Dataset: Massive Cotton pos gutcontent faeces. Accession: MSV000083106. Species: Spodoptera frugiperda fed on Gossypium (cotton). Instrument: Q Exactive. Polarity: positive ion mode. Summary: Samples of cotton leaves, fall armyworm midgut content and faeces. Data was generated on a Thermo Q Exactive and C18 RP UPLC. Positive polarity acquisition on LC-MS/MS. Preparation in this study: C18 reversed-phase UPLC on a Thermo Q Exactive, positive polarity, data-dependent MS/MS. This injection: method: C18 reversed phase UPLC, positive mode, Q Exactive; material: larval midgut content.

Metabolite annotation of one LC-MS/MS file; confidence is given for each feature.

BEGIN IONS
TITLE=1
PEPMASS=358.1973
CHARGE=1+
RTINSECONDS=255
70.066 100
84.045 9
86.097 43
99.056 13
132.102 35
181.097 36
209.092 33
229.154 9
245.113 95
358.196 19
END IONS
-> C16H28N3O6+; most likely C16H27N3O6 as [M+H]+. No structure assigned. Confidence 0.92.
Annotated peaks: 70.066 = C4H8N+; 84.045 = C4H6NO+; 86.097 = C5H12N+; 99.056 = C4H7N2O+; 132.102 = C6H14NO2+; 181.097 = C9H13N2O2+; 209.092 = C10H13N2O3+; 245.113 = C10H17N2O5+; 358.196 = C16H28N3O6+ precursor

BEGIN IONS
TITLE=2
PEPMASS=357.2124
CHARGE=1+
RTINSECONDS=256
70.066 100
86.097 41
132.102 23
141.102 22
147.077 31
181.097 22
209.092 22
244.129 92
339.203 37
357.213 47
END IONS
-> C16H29N4O5+; most likely C16H28N4O5 as [M+H]+. No structure assigned. Confidence 0.94.
Ranked candidates for C16H28N4O5 [M+H]+: Gln-Pro-Ile, CCC(C)C(NC(=O)C1CCCN1C(=O)C(N)CCC(N)=O)C(=O)O (0.10); Gln-Ile-Pro, CCC(C)C(NC(=O)C(N)CCC(N)=O)C(=O)N1CCCC1C(=O)O (0.06); something else (0.84)
Annotated peaks: 70.066 = C4H8N+; 86.097 = C5H12N+; 132.102 = C6H14NO2+; 141.102 = C7H13N2O+; 147.077 = C5H11N2O3+; 181.097 = C9H13N2O2+; 209.092 = C10H13N2O3+; 244.129 = C10H18N3O4+; 339.203 = C16H27N4O4+; 357.213 = C16H29N4O5+ precursor

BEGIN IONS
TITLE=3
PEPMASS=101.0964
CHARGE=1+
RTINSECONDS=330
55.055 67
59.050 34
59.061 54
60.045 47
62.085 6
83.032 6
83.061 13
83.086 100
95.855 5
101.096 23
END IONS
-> Composition C6H13O+; not identified further. Another ion of the same compound would help confirm this. Confidence 0.97.
Annotated peaks: 55.055 = C4H7+; 59.050 = C3H7O+; 83.086 = C6H11+; 101.096 = C6H13O+ precursor

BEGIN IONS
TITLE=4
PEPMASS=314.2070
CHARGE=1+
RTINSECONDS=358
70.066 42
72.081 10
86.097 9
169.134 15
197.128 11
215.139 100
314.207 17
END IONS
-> C15H28N3O4+; most likely C15H27N3O4 as [M+H]+. No structure assigned. Confidence 0.97.
Ranked candidates for C15H27N3O4 [M+H]+: Val-Pro-Val, CC(C)C(N)C(=O)N1CCCC1C(=O)NC(C(=O)O)C(C)C (0.22); Pro-Val-Val, CC(C)C(NC(=O)C(NC(=O)C1CCCN1)C(C)C)C(=O)O (0.08); Val-Val-Pro, CC(C)C(N)C(=O)NC(C(=O)N1CCCC1C(=O)O)C(C)C (0.06); something else (0.64)
Annotated peaks: 70.066 = C4H8N+; 72.081 = C4H10N+; 86.097 = C5H12N+; 169.134 = C9H17N2O+; 197.128 = C10H17N2O2+; 215.139 = C10H19N2O3+; 314.207 = C15H28N3O4+ precursor

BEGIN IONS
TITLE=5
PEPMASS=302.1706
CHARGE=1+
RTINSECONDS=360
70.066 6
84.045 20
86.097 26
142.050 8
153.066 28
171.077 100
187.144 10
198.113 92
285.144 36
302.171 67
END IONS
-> C13H24N3O5+; most likely C13H23N3O5 as [M+H]+. No structure assigned. Class: Carboxylic acids and derivatives. Confidence 0.94.
Annotated peaks: 70.066 = C4H8N+; 84.045 = C4H6NO+; 86.097 = C5H12N+; 142.050 = C6H8NO3+; 153.066 = C7H9N2O2+; 171.077 = C7H11N2O3+; 187.144 = C9H19N2O2+; 198.113 = C10H16NO3+; 285.144 = C13H21N2O5+; 302.171 = C13H24N3O5+ precursor

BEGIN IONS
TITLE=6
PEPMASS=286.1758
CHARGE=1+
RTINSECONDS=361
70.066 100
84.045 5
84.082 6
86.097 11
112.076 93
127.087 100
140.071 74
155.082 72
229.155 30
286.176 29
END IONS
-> C13H24N3O4+; most likely C13H23N3O4 as [M+H]+. No structure assigned. Confidence 0.98.
Annotated peaks: 70.066 = C4H8N+; 84.045 = C4H6NO+; 84.082 = C5H10N+; 86.097 = C5H12N+; 112.076 = C6H10NO+; 127.087 = C6H11N2O+; 140.071 = C7H10NO2+; 155.082 = C7H11N2O2+; 229.155 = C11H21N2O3+; 286.176 = C13H24N3O4+ precursor

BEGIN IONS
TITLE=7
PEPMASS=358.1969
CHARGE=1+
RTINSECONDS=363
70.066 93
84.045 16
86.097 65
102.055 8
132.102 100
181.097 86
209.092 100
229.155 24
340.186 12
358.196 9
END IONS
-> C16H28N3O6+; most likely C16H27N3O6 as [M+H]+. No structure assigned. Confidence 0.97.
Ranked candidates for C16H27N3O6 [M+H]+: Glu-Pro-Ile, CCC(C)C(NC(=O)C1CCCN1C(=O)C(N)CCC(=O)O)C(=O)O (0.15); Glu-Pro-Leu, CC(C)CC(NC(=O)C1CCCN1C(=O)C(N)CCC(=O)O)C(=O)O (0.08); Glu-Ile-Pro, CCC(C)C(NC(=O)C(N)CCC(=O)O)C(=O)N1CCCC1C(=O)O (0.06); something else (0.71)
Annotated peaks: 70.066 = C4H8N+; 84.045 = C4H6NO+; 86.097 = C5H12N+; 102.055 = C4H8NO2+; 132.102 = C6H14NO2+; 181.097 = C9H13N2O2+; 209.092 = C10H13N2O3+; 229.155 = C11H21N2O3+; 358.196 = C16H28N3O6+ precursor

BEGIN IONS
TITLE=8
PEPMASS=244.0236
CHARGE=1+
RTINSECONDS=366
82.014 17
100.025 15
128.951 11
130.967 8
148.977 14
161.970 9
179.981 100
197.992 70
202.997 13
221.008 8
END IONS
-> Not annotated.

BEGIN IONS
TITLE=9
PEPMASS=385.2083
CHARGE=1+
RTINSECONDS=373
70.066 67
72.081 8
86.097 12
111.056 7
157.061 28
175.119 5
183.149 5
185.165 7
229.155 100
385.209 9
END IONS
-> C17H29N4O6+; most likely C17H28N4O6 as [M+H]+. No structure assigned. Confidence 0.95.
Annotated peaks: 70.066 = C4H8N+; 72.081 = C4H10N+; 86.097 = C5H12N+; 111.056 = C5H7N2O+; 157.061 = C6H9N2O3+; 175.119 = C6H15N4O2+; 183.149 = C10H19N2O+; 185.165 = C10H21N2O+; 229.155 = C11H21N2O3+; 385.209 = C17H29N4O6+ precursor

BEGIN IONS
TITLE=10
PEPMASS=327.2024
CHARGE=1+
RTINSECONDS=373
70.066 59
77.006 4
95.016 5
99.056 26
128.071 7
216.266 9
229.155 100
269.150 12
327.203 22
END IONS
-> Ion formula probably C15H27N4O4+. Another ion of the same compound would help confirm this. Confidence 0.62.
Annotated peaks: 70.066 = C4H8N+; 99.056 = C4H7N2O+; 128.071 = C6H10NO2+; 229.155 = C11H21N2O3+; 269.150 = C13H21N2O4+; 327.203 = C15H27N4O4+ precursor

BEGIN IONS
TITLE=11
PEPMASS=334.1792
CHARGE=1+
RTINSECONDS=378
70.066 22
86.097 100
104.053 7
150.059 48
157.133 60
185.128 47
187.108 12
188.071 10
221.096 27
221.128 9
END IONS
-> C14H28N3O4S+; most likely C14H27N3O4S as [M+H]+. No structure assigned. Class: Polypeptides. Confidence 0.98.
Ranked candidates for C14H27N3O4S [M+H]+: Ile-Ala-Met, CCC(C)C(N)C(=O)NC(C)C(=O)NC(CCSC)C(=O)O (0.50); something else (0.50)
Annotated peaks: 70.066 = C4H8N+; 86.097 = C5H12N+; 104.053 = C4H10NS+; 150.059 = C5H12NO2S+; 157.133 = C8H17N2O+; 185.128 = C9H17N2O2+; 187.108 = C8H15N2O3+; 221.096 = C8H17N2O3S+; 221.128 = C12H17N2O2+

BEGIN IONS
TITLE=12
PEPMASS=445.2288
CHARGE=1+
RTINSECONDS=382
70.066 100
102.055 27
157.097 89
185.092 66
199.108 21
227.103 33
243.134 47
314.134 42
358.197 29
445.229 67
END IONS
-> C19H33N4O8+; most likely C19H32N4O8 as [M+H]+. No structure assigned. Class: Polypeptides. Confidence 0.99.
Annotated peaks: 70.066 = C4H8N+; 102.055 = C4H8NO2+; 157.097 = C7H13N2O2+; 185.092 = C8H13N2O3+; 199.108 = C9H15N2O3+; 227.103 = C10H15N2O4+; 243.134 = C11H19N2O4+; 358.197 = C16H28N3O6+; 445.229 = C19H33N4O8+ precursor

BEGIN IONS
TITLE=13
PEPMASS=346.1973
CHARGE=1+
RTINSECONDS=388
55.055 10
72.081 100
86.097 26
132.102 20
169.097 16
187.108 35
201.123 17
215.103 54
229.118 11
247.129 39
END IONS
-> C15H28N3O6+; most likely C15H27N3O6 as [M+H]+. No structure assigned. Class: Polypeptides. Confidence 0.98.
Ranked candidates for C15H27N3O6 [M+H]+: Val-Asp-Ile, CCC(C)C(NC(=O)C(CC(=O)O)NC(=O)C(N)C(C)C)C(=O)O (0.09); Val-Asp-Leu, CC(C)CC(NC(=O)C(CC(=O)O)NC(=O)C(N)C(C)C)C(=O)O (0.07); something else (0.84)
Annotated peaks: 55.055 = C4H7+; 72.081 = C4H10N+; 86.097 = C5H12N+; 132.102 = C6H14NO2+; 169.097 = C8H13N2O2+; 187.108 = C8H15N2O3+; 201.123 = C9H17N2O3+; 215.103 = C9H15N2O4+; 229.118 = C10H17N2O4+; 247.129 = C10H19N2O5+

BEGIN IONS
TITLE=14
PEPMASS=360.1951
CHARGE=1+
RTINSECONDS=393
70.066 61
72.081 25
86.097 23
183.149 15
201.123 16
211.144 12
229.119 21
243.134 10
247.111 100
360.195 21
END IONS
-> C16H30N3O4S+; most likely C16H29N3O4S as [M+H]+. No structure assigned. Confidence 0.96.
Annotated peaks: 70.066 = C4H8N+; 72.081 = C4H10N+; 86.097 = C5H12N+; 183.149 = C10H19N2O+; 201.123 = C9H17N2O3+; 211.144 = C11H19N2O2+; 229.119 = C10H17N2O4+; 243.134 = C11H19N2O4+; 247.111 = C10H19N2O3S+; 360.195 = C16H30N3O4S+ precursor

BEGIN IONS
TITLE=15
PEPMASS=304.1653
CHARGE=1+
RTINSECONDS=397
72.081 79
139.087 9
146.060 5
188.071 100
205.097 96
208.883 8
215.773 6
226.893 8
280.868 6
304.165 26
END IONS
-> [M+H]+ of C16H21N3O3. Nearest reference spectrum Val-trp, CC(C)C(N)C(=O)NC(Cc1c[nH]c2ccccc12)C(=O)O; the fit is partial, so an isomer is as likely.
Annotated peaks: 72.081 = C4H10N+; 146.060 = C9H8NO+; 188.071 = C11H10NO2+; 205.097 = C11H13N2O2+; 304.165 = C16H22N3O3+ precursor

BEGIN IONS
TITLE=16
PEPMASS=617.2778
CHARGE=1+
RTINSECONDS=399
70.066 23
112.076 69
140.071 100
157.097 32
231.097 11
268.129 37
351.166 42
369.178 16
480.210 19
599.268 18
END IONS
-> C25H41N6O12+; most likely C25H40N6O12 as [M+H]+. No structure assigned. Class: Polypeptides. Confidence 0.97.
Ranked candidates for C25H40N6O12 [M+H]+: CC(=O)N1CCCC1C(=O)NC(CCC(N)=O)C(=O)NC(C(=O)NC(CCC(=O)O)C(=O)NC(C(=O)O)C(C)O)C(C)O (in silico) (0.19); something else (0.81)
Annotated peaks: 70.066 = C4H8N+; 112.076 = C6H10NO+; 140.071 = C7H10NO2+; 157.097 = C7H13N2O2+; 231.097 = C9H15N2O5+; 268.129 = C12H18N3O4+; 599.268 = C25H39N6O11+

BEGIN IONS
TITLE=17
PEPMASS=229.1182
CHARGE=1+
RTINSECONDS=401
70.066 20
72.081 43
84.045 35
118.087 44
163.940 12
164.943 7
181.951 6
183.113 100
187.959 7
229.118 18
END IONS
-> Composition C10H17N2O4+; not identified further. Class: Carboxylic acids and derivatives. Confidence 1.00.
Annotated peaks: 70.066 = C4H8N+; 72.081 = C4H10N+; 84.045 = C4H6NO+; 118.087 = C5H12NO2+; 183.113 = C9H15N2O2+; 229.118 = C10H17N2O4+ precursor

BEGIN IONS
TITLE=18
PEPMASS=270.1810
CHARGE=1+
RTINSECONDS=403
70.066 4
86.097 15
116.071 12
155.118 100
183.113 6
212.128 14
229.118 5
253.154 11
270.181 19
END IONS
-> C13H24N3O3+; most likely C13H23N3O3 as [M+H]+. No structure assigned. Class: Carboxylic acids and derivatives. Confidence 0.85.
Annotated peaks: 70.066 = C4H8N+; 86.097 = C5H12N+; 116.071 = C5H10NO2+; 155.118 = C8H15N2O+; 183.113 = C9H15N2O2+; 212.128 = C11H18NO3+; 253.154 = C13H21N2O3+; 270.181 = C13H24N3O3+ precursor

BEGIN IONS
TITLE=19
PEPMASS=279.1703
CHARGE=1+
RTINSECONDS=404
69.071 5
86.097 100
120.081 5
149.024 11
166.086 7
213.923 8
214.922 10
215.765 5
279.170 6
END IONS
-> C15H23N2O3+; most likely C15H22N2O3 as [M+H]+. No structure assigned. Class: Carboxylic acids and derivatives. Confidence 0.96.
Ranked candidates for C15H22N2O3 [M+H]+: H-Ile-Phe, CCC(C)C(N)C(=O)NC(Cc1ccccc1)C(=O)O (0.17); H-Leu-Phe-OH, CC(C)CC(N)C(=O)NC(Cc1ccccc1)C(=O)O (0.06); something else (0.77)
Annotated peaks: 69.071 = C5H9+; 86.097 = C5H12N+; 120.081 = C8H10N+; 149.024 = C8H5O3+; 166.086 = C9H12NO2+; 279.170 = C15H23N2O3+ precursor

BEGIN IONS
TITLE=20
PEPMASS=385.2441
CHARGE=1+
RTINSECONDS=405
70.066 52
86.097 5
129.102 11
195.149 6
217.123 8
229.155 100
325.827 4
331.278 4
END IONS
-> C18H33N4O5+; most likely C18H32N4O5 as [M+H]+. No structure assigned. Class: Polypeptides. Confidence 0.94.
Ranked candidates for C18H32N4O5 [M+H]+: CC(C)CC(NC(=O)C1CCCN1C(=O)CNC(=O)C(N)C(C)C)C(=O)O (in silico) (0.04); CCC(C)C(NC(=O)C1CCCN1C(=O)CNC(=O)C(N)C(C)C)C(=O)O (in silico) (0.04); CCC(C)C(NC(=O)C1CCCN1C(=O)C(NC(=O)CN)C(C)C)C(=O)O (in silico) (0.03); something else (0.89)
Annotated peaks: 70.066 = C4H8N+; 86.097 = C5H12N+; 129.102 = C6H13N2O+; 195.149 = C11H19N2O+; 229.155 = C11H21N2O3+

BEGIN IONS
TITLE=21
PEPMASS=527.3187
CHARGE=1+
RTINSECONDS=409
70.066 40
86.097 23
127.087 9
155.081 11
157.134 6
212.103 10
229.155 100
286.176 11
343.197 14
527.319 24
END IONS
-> C24H43N6O7+; most likely C24H42N6O7 as [M+H]+. No structure assigned. Class: Polypeptides. Confidence 0.99.
Annotated peaks: 70.066 = C4H8N+; 86.097 = C5H12N+; 127.087 = C6H11N2O+; 155.081 = C7H11N2O2+; 157.134 = C8H17N2O+; 212.103 = C9H14N3O3+; 229.155 = C11H21N2O3+; 286.176 = C13H24N3O4+; 343.197 = C15H27N4O5+; 527.319 = C24H43N6O7+ precursor

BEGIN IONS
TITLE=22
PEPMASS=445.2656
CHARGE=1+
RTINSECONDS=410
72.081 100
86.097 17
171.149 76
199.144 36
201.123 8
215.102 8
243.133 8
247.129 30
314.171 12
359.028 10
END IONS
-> C20H37N4O7+; most likely C20H36N4O7 as [M+H]+. No structure assigned. Confidence 0.97.
Ranked candidates for C20H36N4O7 [M+H]+: CC(C)CC(NC(=O)C(CC(=O)O)NC(=O)C(NC(=O)C(N)C(C)C)C(C)C)C(=O)O (in silico) (0.16); CCC(C)C(NC(=O)C(CC(=O)O)NC(=O)C(NC(=O)C(N)C(C)C)C(C)C)C(=O)O (in silico) (0.05); something else (0.79)
Annotated peaks: 72.081 = C4H10N+; 86.097 = C5H12N+; 171.149 = C9H19N2O+; 199.144 = C10H19N2O2+; 201.123 = C9H17N2O3+; 247.129 = C10H19N2O5+

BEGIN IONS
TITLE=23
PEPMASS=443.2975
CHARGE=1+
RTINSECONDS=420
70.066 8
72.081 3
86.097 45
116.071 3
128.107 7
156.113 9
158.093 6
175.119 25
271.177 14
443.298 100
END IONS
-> C20H39N6O5+; most likely C20H38N6O5 as [M+H]+. No structure assigned. Confidence 0.97.
Ranked candidates for C20H38N6O5 [M+H]+: Leupeptin acid, CC(=O)NC(CC(C)C)C(=O)NC(CC(C)C)C(=O)NC(CCCN=C(N)N)C(=O)O (0.30); something else (0.70)
Annotated peaks: 70.066 = C4H8N+; 72.081 = C4H10N+; 86.097 = C5H12N+; 116.071 = C5H10NO2+; 128.107 = C7H14NO+; 156.113 = C7H14N3O+; 158.093 = C6H12N3O2+; 175.119 = C6H15N4O2+; 271.177 = C12H23N4O3+; 443.298 = C20H39N6O5+ precursor

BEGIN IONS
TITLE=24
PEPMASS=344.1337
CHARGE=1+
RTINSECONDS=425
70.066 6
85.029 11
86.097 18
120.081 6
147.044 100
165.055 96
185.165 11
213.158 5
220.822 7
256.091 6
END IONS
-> C15H22NO8+; most likely C15H18O8 as [M+NH4]+. No structure assigned. Class: Organooxygen compounds. Confidence 0.95.
Ranked candidates for C15H18O8 [M+NH4]+: O=C(O)C=Cc1ccc(OC2OC(CO)C(O)C(O)C2O)cc1 (0.30); Coumaroyl Hexoside, O=C(C=Cc1ccc(O)cc1)OC1OC(CO)C(O)C(O)C1O (0.08); O=C(O)C=Cc1ccccc1OC1OC(CO)C(O)C(O)C1O (0.05); something else (0.57)
Annotated peaks: 85.029 = C4H5O2+; 147.044 = C9H7O2+; 165.055 = C9H9O3+

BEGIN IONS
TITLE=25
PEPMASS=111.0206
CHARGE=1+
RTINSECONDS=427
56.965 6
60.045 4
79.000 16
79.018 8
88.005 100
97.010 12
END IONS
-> No annotation.

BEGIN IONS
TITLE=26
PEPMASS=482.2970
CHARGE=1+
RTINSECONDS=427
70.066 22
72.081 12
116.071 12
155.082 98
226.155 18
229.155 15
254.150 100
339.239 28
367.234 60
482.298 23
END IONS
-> C23H40N5O6+; most likely C23H39N5O6 as [M+H]+. No structure assigned. Class: Polypeptides. Confidence 0.97.
Annotated peaks: 70.066 = C4H8N+; 72.081 = C4H10N+; 116.071 = C5H10NO2+; 155.082 = C7H11N2O2+; 226.155 = C11H20N3O2+; 229.155 = C11H21N2O3+; 254.150 = C12H20N3O3+; 339.239 = C17H31N4O3+; 367.234 = C18H31N4O4+; 482.298 = C23H40N5O6+ precursor

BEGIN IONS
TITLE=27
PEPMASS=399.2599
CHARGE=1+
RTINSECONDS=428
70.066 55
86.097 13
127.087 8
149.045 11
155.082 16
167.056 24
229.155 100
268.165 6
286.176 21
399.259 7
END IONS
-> C19H35N4O5+; most likely C19H34N4O5 as [M+H]+. No structure assigned. Class: Polypeptides. Confidence 0.97.
Ranked candidates for C19H34N4O5 [M+H]+: CC(C)CC(N)C(=O)NCC(=O)N1CCCC1C(=O)NC(CC(C)C)C(=O)O (in silico) (0.04); CCC(C)C(NC(=O)C1CCCN1C(=O)CNC(=O)C(N)CC(C)C)C(=O)O (in silico) (0.03); CCC(C)C(N)C(=O)NCC(=O)N1CCCC1C(=O)NC(CC(C)C)C(=O)O (in silico) (0.03); something else (0.90)
Annotated peaks: 70.066 = C4H8N+; 86.097 = C5H12N+; 127.087 = C6H11N2O+; 149.045 = C5H9O5+; 155.082 = C7H11N2O2+; 229.155 = C11H21N2O3+; 399.259 = C19H35N4O5+ precursor

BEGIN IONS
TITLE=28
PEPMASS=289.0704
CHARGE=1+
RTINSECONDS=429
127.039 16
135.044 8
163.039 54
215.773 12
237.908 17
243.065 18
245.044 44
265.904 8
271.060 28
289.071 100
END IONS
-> Composition C15H13O6+; not identified further. Confidence 1.00.
Annotated peaks: 127.039 = C6H7O3+; 135.044 = C8H7O2+; 163.039 = C9H7O3+; 243.065 = C14H11O4+; 245.044 = C13H9O5+; 271.060 = C15H11O5+; 289.071 = C15H13O6+ precursor

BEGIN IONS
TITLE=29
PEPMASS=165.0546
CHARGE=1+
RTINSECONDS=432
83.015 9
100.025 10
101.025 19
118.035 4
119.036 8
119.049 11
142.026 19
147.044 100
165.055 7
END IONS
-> Composition C9H9O3+; not identified further. Class: Cinnamic acids and derivatives. Confidence 1.00.
Annotated peaks: 119.049 = C8H7O+; 147.044 = C9H7O2+; 165.055 = C9H9O3+ precursor

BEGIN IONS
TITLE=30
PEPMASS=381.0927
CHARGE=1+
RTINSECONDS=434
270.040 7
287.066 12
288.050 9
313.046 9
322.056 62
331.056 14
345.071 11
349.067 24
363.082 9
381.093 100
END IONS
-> Formula only (level 4): C16H16N2O9, [M+H]+.
Annotated peaks: 270.040 = C14H8NO5+; 287.066 = C14H11N2O5+; 288.050 = C14H10NO6+; 313.046 = C15H9N2O6+; 322.056 = C14H12NO8+; 331.056 = C15H11N2O7+; 349.067 = C15H13N2O8+; 363.082 = C16H15N2O8+; 381.093 = C16H17N2O9+ precursor

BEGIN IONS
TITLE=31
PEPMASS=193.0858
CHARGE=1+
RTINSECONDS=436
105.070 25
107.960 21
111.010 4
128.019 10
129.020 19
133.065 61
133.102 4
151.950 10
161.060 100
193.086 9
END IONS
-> Composition C11H13O3+; not identified further. Class: Phenols. Confidence 1.00.
Annotated peaks: 105.070 = C8H9+; 133.065 = C9H9O+; 161.060 = C10H9O2+; 193.086 = C11H13O3+ precursor

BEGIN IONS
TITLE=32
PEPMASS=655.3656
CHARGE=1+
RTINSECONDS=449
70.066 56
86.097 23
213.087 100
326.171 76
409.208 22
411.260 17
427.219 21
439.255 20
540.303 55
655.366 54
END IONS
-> C30H51N6O10+; most likely C30H50N6O10 as [M+H]+. No structure assigned. Confidence 0.99.
Annotated peaks: 70.066 = C4H8N+; 86.097 = C5H12N+; 213.087 = C9H13N2O4+; 411.260 = C19H39O9+; 427.219 = C19H31N4O7+; 540.303 = C25H42N5O8+; 655.366 = C30H51N6O10+ precursor

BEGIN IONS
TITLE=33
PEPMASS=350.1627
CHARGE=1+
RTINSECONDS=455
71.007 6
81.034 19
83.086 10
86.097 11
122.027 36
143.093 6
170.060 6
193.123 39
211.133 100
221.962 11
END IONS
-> C15H28NO6S+; most likely C15H27NO6S as [M+H]+. No structure assigned. Confidence 0.91.
Annotated peaks: 81.034 = C5H5O+; 83.086 = C6H11+; 86.097 = C5H12N+; 122.027 = C3H8NO2S+; 170.060 = C11H8NO+; 193.123 = C12H17O2+; 211.133 = C12H19O3+

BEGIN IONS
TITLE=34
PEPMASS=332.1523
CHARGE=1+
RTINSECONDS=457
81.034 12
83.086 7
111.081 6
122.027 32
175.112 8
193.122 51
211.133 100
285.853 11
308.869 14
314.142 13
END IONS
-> C15H26NO5S+; most likely C15H25NO5S as [M+H]+. No structure assigned. Class: Carboxylic acids and derivatives. Confidence 0.96.
Annotated peaks: 81.034 = C5H5O+; 83.086 = C6H11+; 111.081 = C7H11O+; 122.027 = C3H8NO2S+; 175.112 = C12H15O+; 193.122 = C12H17O2+; 211.133 = C12H19O3+; 314.142 = C15H24NO4S+

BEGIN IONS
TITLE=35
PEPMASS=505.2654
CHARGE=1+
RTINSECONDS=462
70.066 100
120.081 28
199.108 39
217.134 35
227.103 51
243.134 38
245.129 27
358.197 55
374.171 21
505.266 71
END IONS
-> C25H37N4O7+; most likely C25H36N4O7 as [M+H]+. No structure assigned. Confidence 1.00.
Annotated peaks: 70.066 = C4H8N+; 120.081 = C8H10N+; 199.108 = C9H15N2O3+; 217.134 = C13H17N2O+; 227.103 = C10H15N2O4+; 243.134 = C11H19N2O4+; 245.129 = C14H17N2O2+; 358.197 = C16H28N3O6+; 374.171 = C19H24N3O5+; 505.266 = C25H37N4O7+ precursor

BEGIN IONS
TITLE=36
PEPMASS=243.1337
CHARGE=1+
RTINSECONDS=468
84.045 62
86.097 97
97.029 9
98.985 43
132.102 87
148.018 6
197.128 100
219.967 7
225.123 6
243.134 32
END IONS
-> Composition C11H19N2O4+; not identified further. Class: Carboxylic acids and derivatives. Confidence 1.00.
Annotated peaks: 84.045 = C4H6NO+; 86.097 = C5H12N+; 97.029 = C5H5O2+; 132.102 = C6H14NO2+; 197.128 = C10H17N2O2+; 225.123 = C11H17N2O3+; 243.134 = C11H19N2O4+ precursor

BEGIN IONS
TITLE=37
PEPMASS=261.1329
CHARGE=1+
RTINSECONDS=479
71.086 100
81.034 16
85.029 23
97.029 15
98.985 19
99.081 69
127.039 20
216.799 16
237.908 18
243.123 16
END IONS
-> Composition C12H21O6+; not identified further. Confidence 1.00.
Annotated peaks: 71.086 = C5H11+; 81.034 = C5H5O+; 85.029 = C4H5O2+; 97.029 = C5H5O2+; 99.081 = C6H11O+; 127.039 = C6H7O3+; 243.123 = C12H19O5+

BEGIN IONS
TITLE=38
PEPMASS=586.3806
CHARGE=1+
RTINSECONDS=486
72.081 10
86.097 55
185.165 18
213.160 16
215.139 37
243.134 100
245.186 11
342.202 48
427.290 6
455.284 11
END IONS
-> C28H52N5O8+; most likely C28H51N5O8 as [M+H]+. No structure assigned. Class: Carboxylic acids and derivatives. Confidence 0.99.
Annotated peaks: 72.081 = C4H10N+; 86.097 = C5H12N+; 185.165 = C10H21N2O+; 213.160 = C11H21N2O2+; 215.139 = C10H19N2O3+; 243.134 = C11H19N2O4+; 245.186 = C12H25N2O3+
